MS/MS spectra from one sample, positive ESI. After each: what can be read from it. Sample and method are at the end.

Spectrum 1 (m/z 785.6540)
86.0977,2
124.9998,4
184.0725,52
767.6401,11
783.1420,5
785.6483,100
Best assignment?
Level 3: SM 40:2;O2 | C45H89N2O6P | [M+H]+. Retention time: 7.2 min.
Peaks:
- 124.9998 = C2H6O4P+
- 767.6401 = C45H88N2O5P+ (H2O lost)
- 785.6483 = C45H90N2O6P+ precursor

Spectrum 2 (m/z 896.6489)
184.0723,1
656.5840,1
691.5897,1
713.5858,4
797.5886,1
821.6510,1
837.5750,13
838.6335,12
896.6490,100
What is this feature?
Ion C52H92NNaO7P+, likely [M+Na]+ of C52H92NO7P; structure open. Retention time: 7.5 min.
Peaks:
- 184.0723 = C9H12O4+•
- 837.5750 = C49H83NaO7P+ (C3H9N lost)
- 896.6490 = C52H92NNaO7P+ precursor

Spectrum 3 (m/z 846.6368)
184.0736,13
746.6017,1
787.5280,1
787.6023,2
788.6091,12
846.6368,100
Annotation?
Lipid: PC O-42:7 (C50H88NO7P, [M+H]+). Retention time: 7.0 min.
Peaks:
- 184.0736 = C5H15NO4P+
- 787.6023 = C48H84O6P+ (C2H5NO lost)
- 788.6091 = C48H85O6P+•
- 846.6368 = C50H89NO7P+ precursor

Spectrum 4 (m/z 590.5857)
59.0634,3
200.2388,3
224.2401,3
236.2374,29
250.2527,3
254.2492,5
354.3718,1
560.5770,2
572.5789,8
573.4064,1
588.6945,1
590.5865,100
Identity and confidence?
Ion formula C39H76NO2+; adduct and structure open. Retention time: 8.3 min.
Peaks:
- 200.2388 = C13H30N+
- 236.2374 = C16H30N+
- 250.2527 = C17H32N+
- 254.2492 = C16H32NO+
- 354.3718 = C23H48NO+
- 560.5770 = C38H74NO+ (CH2O lost)
- 572.5789 = C39H74NO+ (H2O lost)
- 590.5865 = C39H76NO2+ precursor

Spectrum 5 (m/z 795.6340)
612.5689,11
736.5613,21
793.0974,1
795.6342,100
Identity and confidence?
Ion C44H89N2NaO6P+, likely [M+Na]+ of C44H89N2O6P; structure open. Retention time: 7.5 min.
Peaks:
- 612.5689 = C39H75NNaO2+ (C5H14NO4P lost)
- 736.5613 = C41H80NNaO6P+ (C3H9N lost)
- 795.6342 = C44H89N2NaO6P+ precursor

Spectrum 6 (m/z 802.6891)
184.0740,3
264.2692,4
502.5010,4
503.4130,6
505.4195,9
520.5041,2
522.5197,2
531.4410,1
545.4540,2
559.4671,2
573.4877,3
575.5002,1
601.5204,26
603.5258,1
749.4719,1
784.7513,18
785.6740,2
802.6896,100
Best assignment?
[M+NH4]+ of TG 47:4, C50H88O6 (rule-based lipid annotation). Retention time: 9.6 min.
Peaks:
- 264.2692 = C18H34N+
- 502.5010 = C34H64NO+
- 503.4130 = C32H55O4+
- 531.4410 = C34H59O4+
- 573.4877 = C37H65O4+
- 601.5204 = C39H69O4+
- 802.6896 = C50H92NO6+ precursor

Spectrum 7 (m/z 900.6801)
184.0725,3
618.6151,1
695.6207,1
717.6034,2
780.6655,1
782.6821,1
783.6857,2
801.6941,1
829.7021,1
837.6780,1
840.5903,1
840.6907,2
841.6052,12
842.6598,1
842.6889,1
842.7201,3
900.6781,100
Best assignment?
Ion C52H96NNaO7P+, likely [M+Na]+ of C52H96NO7P; structure open. Retention time: 8.1 min.
Peaks:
- 184.0725 = C9H12O4+•
- 840.6907 = C49H95NO7P+ (C3HNa lost)
- 841.6052 = C49H87NaO7P+ (C3H9N lost)
- 900.6781 = C52H96NNaO7P+ precursor

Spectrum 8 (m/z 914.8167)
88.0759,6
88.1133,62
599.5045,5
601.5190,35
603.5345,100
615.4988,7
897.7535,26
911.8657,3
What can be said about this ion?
Ion formula C58H108NO6+; adduct and structure open. Retention time: 9.9 min.
Peaks:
- 599.5045 = C39H67O4+
- 601.5190 = C39H69O4+
- 603.5345 = C39H71O4+
- 615.4988 = C39H67O5+

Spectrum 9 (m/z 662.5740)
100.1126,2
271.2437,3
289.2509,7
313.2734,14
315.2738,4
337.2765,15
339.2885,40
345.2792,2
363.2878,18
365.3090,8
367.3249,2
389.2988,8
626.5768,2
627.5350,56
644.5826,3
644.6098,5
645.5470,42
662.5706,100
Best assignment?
Ion formula C41H76NO5+; adduct and structure open. Retention time: 7.9 min.
Peaks:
- 271.2437 = C20H31+
- 313.2734 = C19H37O3+
- 339.2885 = C21H39O3+
- 627.5350 = C41H71O4+ (H2O + NH3 lost)
- 645.5470 = C41H73O5+ (NH3 lost)
- 662.5706 = C41H76NO5+ precursor

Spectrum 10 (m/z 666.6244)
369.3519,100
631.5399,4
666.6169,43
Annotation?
Ion C45H80NO2+, likely [M+NH4]+ of C45H76O2; structure open. Retention time: 13.7 min.
Peaks:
- 369.3519 = C27H45+
- 666.6169 = C45H80NO2+ precursor

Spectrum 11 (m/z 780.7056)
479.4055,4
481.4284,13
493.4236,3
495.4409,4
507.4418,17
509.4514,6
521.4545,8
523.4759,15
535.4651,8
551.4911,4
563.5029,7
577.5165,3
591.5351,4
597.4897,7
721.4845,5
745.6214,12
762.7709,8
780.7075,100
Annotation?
Ion formula C48H94NO6+; adduct and structure open. Class: Glycerolipids. Retention time: 10.0 min.
Peaks:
- 481.4284 = C30H57O4+
- 493.4236 = C31H57O4+
- 495.4409 = C31H59O4+
- 507.4418 = C32H59O4+
- 521.4545 = C33H61O4+
- 523.4759 = C33H63O4+
- 563.5029 = C36H67O4+
- 591.5351 = C38H71O4+ (C10H23NO2 lost)
- 780.7075 = C48H94NO6+ precursor

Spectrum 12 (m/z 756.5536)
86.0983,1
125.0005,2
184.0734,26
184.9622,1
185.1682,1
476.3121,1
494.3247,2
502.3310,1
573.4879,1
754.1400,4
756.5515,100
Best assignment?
Lipid: PC 34:3 (C42H78NO8P, [M+H]+). Retention time: 5.7 min.
Peaks:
- 125.0005 = C2H6O4P+
- 184.0734 = C5H15NO4P+
- 494.3247 = C24H49NO7P+
- 756.5515 = C42H79NO8P+ precursor

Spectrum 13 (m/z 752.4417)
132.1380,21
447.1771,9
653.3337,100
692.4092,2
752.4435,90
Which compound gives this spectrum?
Best formula C42H54FN9O3 as [M+H]+; not identified further. Retention time: 4.5 min.
Peaks:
- 132.1380 = C7H18NO+
- 447.1771 = C31H24FO2+
- 653.3337 = C36H42FN8O3+ (C6H13N lost)
- 752.4435 = C42H55FN9O3+ precursor

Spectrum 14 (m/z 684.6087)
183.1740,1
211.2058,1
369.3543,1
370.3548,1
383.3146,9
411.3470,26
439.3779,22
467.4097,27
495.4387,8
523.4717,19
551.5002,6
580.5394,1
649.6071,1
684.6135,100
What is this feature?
Ion C41H82NO6+, likely [M+NH4]+ of C41H78O6; structure open. Retention time: 9.1 min.
Peaks:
- 369.3543 = C27H45+
- 383.3146 = C23H43O4+
- 411.3470 = C25H47O4+
- 439.3779 = C27H51O4+
- 467.4097 = C29H55O4+
- 523.4717 = C33H63O4+ (C8H19NO2 lost)
- 684.6135 = C41H82NO6+ precursor

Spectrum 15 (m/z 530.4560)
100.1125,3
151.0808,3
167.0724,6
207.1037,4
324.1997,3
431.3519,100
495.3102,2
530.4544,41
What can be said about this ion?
Ion formula C34H60NO3+; adduct and structure open. Retention time: 5.4 min.
Peaks:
- 431.3519 = C28H47O3+ (C6H13N lost)
- 530.4544 = C34H60NO3+ precursor

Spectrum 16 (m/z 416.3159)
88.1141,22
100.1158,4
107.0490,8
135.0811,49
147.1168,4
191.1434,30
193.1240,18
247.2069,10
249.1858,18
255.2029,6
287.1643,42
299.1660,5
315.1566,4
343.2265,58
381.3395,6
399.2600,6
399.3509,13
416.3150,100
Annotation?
Ion formula C26H42NO3+; adduct and structure open. Class: Benzene and substituted derivatives. Retention time: 4.3 min.
Ranked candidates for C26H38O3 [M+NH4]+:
- CC(C)(C)c1ccc(OCCCOCCCOc2ccc(C(C)(C)C)cc2)cc1 (in silico) (11%)
- none of these (89%)
Peaks:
- 107.0490 = C7H7O+
- 135.0811 = C9H11O+
- 147.1168 = C11H15+
- 191.1434 = C13H19O+
- 247.2069 = C17H27O+ (C9H15NO2 lost)
- 249.1858 = C16H25O2+ (C10H17NO lost)
- 287.1643 = C18H23O3+ (C8H19N lost)
- 343.2265 = C22H31O3+ (C4H11N lost)
- 416.3150 = C26H42NO3+ precursor

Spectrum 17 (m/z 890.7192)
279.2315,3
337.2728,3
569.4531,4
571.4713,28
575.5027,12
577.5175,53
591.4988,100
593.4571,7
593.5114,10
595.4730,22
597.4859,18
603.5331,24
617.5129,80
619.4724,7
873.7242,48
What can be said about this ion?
Ion formula C57H96NO6+; adduct and structure open. Class: Glycerolipids. Retention time: 9.5 min.
Peaks:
- 571.4713 = C37H63O4+
- 575.5027 = C37H67O4+
- 577.5175 = C37H69O4+
- 591.4988 = C37H67O5+
- 593.4571 = C39H61O4+
- 595.4730 = C39H63O4+
- 597.4859 = C39H65O4+
- 603.5331 = C39H71O4+
- 617.5129 = C39H69O5+
- 619.4724 = C41H63O4+
- 873.7242 = C57H95NO5+•

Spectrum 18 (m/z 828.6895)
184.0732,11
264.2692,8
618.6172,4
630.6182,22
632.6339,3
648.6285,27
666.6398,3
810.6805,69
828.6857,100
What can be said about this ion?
Formula C48H93NO9 ([M+H]+), rings plus double bonds: 3. No structure assigned. Retention time: 8.2 min.
Peaks:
- 184.0732 = C9H12O4+•
- 264.2692 = C18H34N+
- 618.6172 = C41H80NO2+
- 630.6182 = C42H80NO2+ (C6H14O7 lost)
- 632.6339 = C42H82NO2+ (C6H12O7 lost)
- 648.6285 = C42H82NO3+ (C6H12O6 lost)
- 666.6398 = C42H84NO4+ (C6H10O5 lost)
- 810.6805 = C48H92NO8+ (H2O lost)
- 828.6857 = C48H94NO9+ precursor

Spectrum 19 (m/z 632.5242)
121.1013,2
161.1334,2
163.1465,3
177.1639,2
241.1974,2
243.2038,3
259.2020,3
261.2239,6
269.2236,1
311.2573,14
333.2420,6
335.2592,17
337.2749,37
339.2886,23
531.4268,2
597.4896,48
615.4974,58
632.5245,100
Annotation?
DG 36:5, C39H66O5, [M+NH4]+; diacylglycerol by its class-specific fragments. Retention time: 7.0 min.
Peaks:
- 311.2573 = C19H35O3+
- 333.2420 = C21H33O3+
- 335.2592 = C21H35O3+
- 337.2749 = C21H37O3+
- 339.2886 = C21H39O3+
- 597.4896 = C39H65O4+ (H2O + NH3 lost)
- 615.4974 = C39H67O5+ (NH3 lost)
- 632.5245 = C39H70NO5+ precursor

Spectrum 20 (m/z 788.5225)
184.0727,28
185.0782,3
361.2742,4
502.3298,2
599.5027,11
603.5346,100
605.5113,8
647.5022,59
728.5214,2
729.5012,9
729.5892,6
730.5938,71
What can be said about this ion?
Level 4: C45H75NO8P+. Retention time: 5.9 min.
Peaks:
- 184.0727 = C5H15NO4P+
- 599.5027 = C39H67O4+ (C6H8NO4P lost)
- 603.5346 = C39H71O4+ (C6H4NO4P lost)

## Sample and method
Organism or sample type: Homo sapiens
Material: plasma
Method: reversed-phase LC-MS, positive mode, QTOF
Clinical group: healthy control
Treatment: peak exercise
Study: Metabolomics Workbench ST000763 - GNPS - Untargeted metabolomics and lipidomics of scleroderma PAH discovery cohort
